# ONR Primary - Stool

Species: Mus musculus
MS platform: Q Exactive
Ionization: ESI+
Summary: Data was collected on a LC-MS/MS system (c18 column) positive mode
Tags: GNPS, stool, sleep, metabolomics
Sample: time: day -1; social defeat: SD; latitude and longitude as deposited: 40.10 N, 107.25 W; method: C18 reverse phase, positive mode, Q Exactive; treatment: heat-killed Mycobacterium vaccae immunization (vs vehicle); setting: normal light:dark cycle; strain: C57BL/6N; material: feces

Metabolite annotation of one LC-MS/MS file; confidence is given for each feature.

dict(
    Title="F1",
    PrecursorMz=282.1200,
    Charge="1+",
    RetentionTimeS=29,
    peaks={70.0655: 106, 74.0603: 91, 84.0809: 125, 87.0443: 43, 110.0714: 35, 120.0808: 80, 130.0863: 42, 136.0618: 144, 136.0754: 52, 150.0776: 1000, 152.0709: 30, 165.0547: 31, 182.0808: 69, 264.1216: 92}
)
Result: Composition C11H16N5O4+; not identified further. (p = 1.00).
Peak formulas, by exact mass: 182.0808 C9H12NO3+ loss of C2H4N4O | 150.0776 C6H8N5+ loss of C5H8O4 | 136.0754 C8H10NO+ loss of C3H6N4O3 | 136.0618 C5H6N5+ loss of C6H10O4 | 130.0863 C6H12NO2+ loss of C5H4N4O2 | 120.0808 C8H10N+ loss of C3H6N4O4 | 87.0443 C4H7O2+ loss of C7H9N5O2 | 84.0809 C5H10N+ loss of C6H6N4O4 | 74.0603 C3H8NO+ | 70.0655 C4H8N+

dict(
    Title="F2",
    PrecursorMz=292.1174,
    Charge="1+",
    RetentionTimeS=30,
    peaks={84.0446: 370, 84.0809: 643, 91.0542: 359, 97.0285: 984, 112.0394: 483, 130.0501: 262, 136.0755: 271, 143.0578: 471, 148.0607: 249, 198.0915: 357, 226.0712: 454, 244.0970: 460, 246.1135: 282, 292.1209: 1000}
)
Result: Unassigned.

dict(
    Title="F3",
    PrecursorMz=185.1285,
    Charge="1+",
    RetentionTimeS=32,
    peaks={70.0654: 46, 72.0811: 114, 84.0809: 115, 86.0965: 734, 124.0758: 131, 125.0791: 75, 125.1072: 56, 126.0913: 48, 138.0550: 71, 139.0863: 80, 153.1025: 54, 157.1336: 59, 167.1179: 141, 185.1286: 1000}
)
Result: Composition C9H17N2O2+; not identified further. Likely class: Carboxylic acids and derivatives. (p = 0.99).
Peak formulas, by exact mass: 185.1286 precursor | 167.1179 C9H15N2O+ loss of H2O | 157.1336 C8H17N2O+ loss of CO | 153.1025 C8H13N2O+ loss of CH4O | 139.0863 C7H11N2O+ loss of C2H6O | 126.0913 C7H12NO+ loss of C2H5NO | 125.1072 C7H13N2+ loss of C2H4O2 | 124.0758 C7H10NO+ loss of C2H7NO | 86.0965 C5H12N+ loss of C4H5NO2 | 84.0809 C5H10N+ loss of C4H7NO2 | 72.0811 C4H10N+ loss of C5H7NO2 | 70.0654 C4H8N+ loss of C5H9NO2

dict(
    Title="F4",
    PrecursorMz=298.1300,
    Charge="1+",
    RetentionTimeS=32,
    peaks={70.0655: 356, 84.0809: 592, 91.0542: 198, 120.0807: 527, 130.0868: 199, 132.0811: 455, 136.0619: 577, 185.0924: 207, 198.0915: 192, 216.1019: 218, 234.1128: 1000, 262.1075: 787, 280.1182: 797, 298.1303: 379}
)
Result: Ion C14H20NO6+, likely [M+H]+ of C14H19NO6; structure open. (p = 0.96).
Chance of each structure for C14H19NO6 [M+H]+: 0.15 O=C(O)C(Cc1ccccc1)NCC1(O)OCC(O)C1O | 0.13 O=C(O)C(Cc1ccccc1)NCC(=O)C(O)C(O)CO | 0.72 something else
Peak formulas, by exact mass: 298.1303 precursor | 280.1182 C14H18NO5+ loss of H2O | 262.1075 C14H16NO4+ loss of 2 H2O | 234.1128 C13H16NO3+ loss of CH2O2 + H2O | 216.1019 C13H14NO2+ loss of CH6O4 | 198.0915 C13H12NO+ loss of CH8O5 | 132.0811 C9H10N+ loss of C5H10O6 | 130.0868 C6H12NO2+ loss of C8H8O4 | 120.0807 C8H10N+ loss of C6H10O6 | 91.0542 C7H7+ | 84.0809 C5H10N+ | 70.0655 C4H8N+

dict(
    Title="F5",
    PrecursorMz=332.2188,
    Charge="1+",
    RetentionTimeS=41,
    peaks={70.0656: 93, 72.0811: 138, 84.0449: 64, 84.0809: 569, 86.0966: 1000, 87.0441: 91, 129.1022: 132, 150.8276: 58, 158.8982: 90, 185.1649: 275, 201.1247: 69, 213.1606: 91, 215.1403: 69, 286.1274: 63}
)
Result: Ion C15H30N3O5+, likely [M+H]+ of C15H29N3O5; structure open. (p = 0.92).
Chance of each structure for C15H29N3O5 [M+H]+: 0.08 Leu-Val-Thr, CC(C)CC(N)C(=O)NC(C(=O)NC(C(=O)O)C(C)O)C(C)C | 0.03 Ile-Val-Thr, CCC(C)C(N)C(=O)NC(C(=O)NC(C(=O)O)C(C)O)C(C)C | 0.89 something else
Peak formulas, by exact mass: 213.1606 C11H21N2O2+ loss of C4H9NO3 | 185.1649 C10H21N2O+ loss of C5H9NO4 | 129.1022 C6H13N2O+ | 87.0441 C4H7O2+ | 86.0966 C5H12N+ | 84.0809 C5H10N+ | 84.0449 C4H6NO+ | 72.0811 C4H10N+ | 70.0656 C4H8N+

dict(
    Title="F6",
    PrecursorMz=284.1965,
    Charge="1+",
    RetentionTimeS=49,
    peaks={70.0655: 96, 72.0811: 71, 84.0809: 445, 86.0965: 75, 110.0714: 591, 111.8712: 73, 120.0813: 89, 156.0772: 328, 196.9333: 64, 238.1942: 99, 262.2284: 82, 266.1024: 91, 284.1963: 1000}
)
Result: Ion C14H26N3O3+, likely [M+H]+ of C14H25N3O3; structure open. (p = 0.74).
Peak formulas, by exact mass: 284.1963 precursor | 156.0772 C6H10N3O2+ loss of C8H16O | 120.0813 C8H10N+ loss of C6H16N2O3 | 110.0714 C5H8N3+ loss of C9H18O3 | 86.0965 C5H12N+ loss of C9H14N2O3 | 84.0809 C5H10N+ | 72.0811 C4H10N+ | 70.0655 C4H8N+

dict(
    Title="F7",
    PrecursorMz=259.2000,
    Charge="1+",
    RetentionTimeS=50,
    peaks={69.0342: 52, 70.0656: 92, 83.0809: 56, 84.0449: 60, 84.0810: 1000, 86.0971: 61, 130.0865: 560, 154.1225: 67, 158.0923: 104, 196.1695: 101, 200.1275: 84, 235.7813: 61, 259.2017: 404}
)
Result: Ion C13H27N2O3+, likely [M+H]+ of C13H26N2O3; structure open. (p = 0.95).
Peak formulas, by exact mass: 259.2017 precursor | 200.1275 C10H18NO3+ loss of C3H9N | 196.1695 C12H22NO+ loss of CH5NO2 | 154.1225 C9H16NO+ loss of C4H11NO2 | 130.0865 C6H12NO2+ loss of C7H15NO | 86.0971 C5H12N+ loss of C8H15NO3 | 84.0810 C5H10N+ loss of C8H17NO3 | 84.0449 C4H6NO+ loss of C9H21NO2 | 70.0656 C4H8N+ loss of C9H19NO3 | 69.0342 C4H5O+ loss of C9H22N2O2

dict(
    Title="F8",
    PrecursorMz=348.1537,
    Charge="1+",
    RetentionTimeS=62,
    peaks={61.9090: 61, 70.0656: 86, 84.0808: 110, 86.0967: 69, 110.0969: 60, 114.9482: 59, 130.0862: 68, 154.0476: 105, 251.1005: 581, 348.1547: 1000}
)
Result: Ion C15H23N3NaO5+, likely [M+Na]+ of C15H23N3O5; structure open. (p = 0.92).
Chance of each structure for C15H23N3O5 [M+Na]+: 0.20 O=C(O)C1CCCN1C(=O)C1CCCN1C(=O)C1CC(O)CN1 | 0.09 CC(=O)NC(C)C(=O)N1CCCC1C(=O)N1CCCC1C(=O)O (in silico) | 0.71 something else
Peak formulas, by exact mass: 348.1547 precursor | 251.1005 C10H16N2NaO4+ loss of C5H7NO | 154.0476 C5H9NNaO3+ loss of C10H14N2O2 | 130.0862 C6H12NO2+ | 110.0969 C7H12N+ | 86.0967 C5H12N+ | 84.0808 C5H10N+ | 70.0656 C4H8N+

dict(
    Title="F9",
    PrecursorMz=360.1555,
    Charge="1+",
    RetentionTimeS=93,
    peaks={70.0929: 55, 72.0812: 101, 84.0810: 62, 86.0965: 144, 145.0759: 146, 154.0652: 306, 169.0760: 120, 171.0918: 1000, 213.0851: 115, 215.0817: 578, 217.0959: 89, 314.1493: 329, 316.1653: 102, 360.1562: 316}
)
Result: Ion C18H22N3O5+, likely [M+H]+ of C18H21N3O5; structure open. (p = 0.90).
Chance of each structure for C18H21N3O5 [M+H]+: 0.10 CC(C)C(NC(=O)C1Cc2c([nH]c3ccccc23)C(C(=O)O)N1)C(=O)O (in silico) | 0.90 something else
Peak formulas, by exact mass: 360.1562 precursor | 316.1653 C17H22N3O3+ loss of CO2 | 314.1493 C17H20N3O3+ loss of CH2O2 | 215.0817 C12H11N2O2+ loss of C6H11NO3 | 171.0918 C11H11N2+ loss of C7H11NO5 | 169.0760 C11H9N2+ loss of C7H13NO5 | 154.0652 C11H8N+ | 145.0759 C9H9N2+ | 86.0965 C5H12N+ | 84.0810 C5H10N+ | 72.0812 C4H10N+

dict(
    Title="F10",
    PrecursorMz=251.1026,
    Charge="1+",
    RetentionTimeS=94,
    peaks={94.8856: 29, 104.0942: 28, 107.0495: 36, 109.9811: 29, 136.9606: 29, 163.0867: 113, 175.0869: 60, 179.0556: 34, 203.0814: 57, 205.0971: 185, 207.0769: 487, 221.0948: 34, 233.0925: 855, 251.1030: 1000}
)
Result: Composition C12H15N2O4+; not identified further. (p = 0.99).
Peak formulas, by exact mass: 251.1030 precursor | 233.0925 C12H13N2O3+ loss of H2O | 207.0769 C10H11N2O3+ loss of C2H4O | 205.0971 C11H13N2O2+ loss of CH2O2 | 203.0814 C11H11N2O2+ loss of CH4O2 | 175.0869 C10H11N2O+ loss of C2H4O3 | 163.0867 C9H11N2O+ loss of C3H4O3 | 107.0495 C7H7O+ loss of C5H8N2O3

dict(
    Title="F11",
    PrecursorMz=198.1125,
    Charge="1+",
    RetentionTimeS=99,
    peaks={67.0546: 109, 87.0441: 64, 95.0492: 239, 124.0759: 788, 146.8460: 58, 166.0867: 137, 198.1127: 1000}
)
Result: Ion C10H16NO3+, likely [M+H]+ of C10H15NO3; structure open. (p = 0.78).
Peak formulas, by exact mass: 198.1127 precursor | 166.0867 C9H12NO2+ loss of CH4O | 124.0759 C7H10NO+ loss of C3H6O2 | 95.0492 C6H7O+ loss of C4H9NO2 | 87.0441 C4H7O2+ loss of C6H9NO | 67.0546 C5H7+ loss of C5H9NO3

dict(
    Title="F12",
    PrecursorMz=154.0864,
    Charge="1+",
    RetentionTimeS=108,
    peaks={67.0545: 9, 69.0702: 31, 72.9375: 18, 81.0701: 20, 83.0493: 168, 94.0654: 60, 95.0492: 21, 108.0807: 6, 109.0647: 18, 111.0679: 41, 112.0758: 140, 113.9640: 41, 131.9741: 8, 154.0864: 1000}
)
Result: Composition C8H12NO2+; not identified further. (p = 0.98).
Peak formulas, by exact mass: 154.0864 precursor | 112.0758 C6H10NO+ loss of C2H2O | 109.0647 C7H9O+ loss of CH3NO | 95.0492 C6H7O+ loss of C2H5NO | 94.0654 C6H8N+ loss of C2H4O2 | 83.0493 C5H7O+ loss of C3H5NO | 81.0701 C6H9+ loss of C2H3NO2 | 69.0702 C5H9+ loss of C3H3NO2 | 67.0545 C5H7+ loss of C3H5NO2
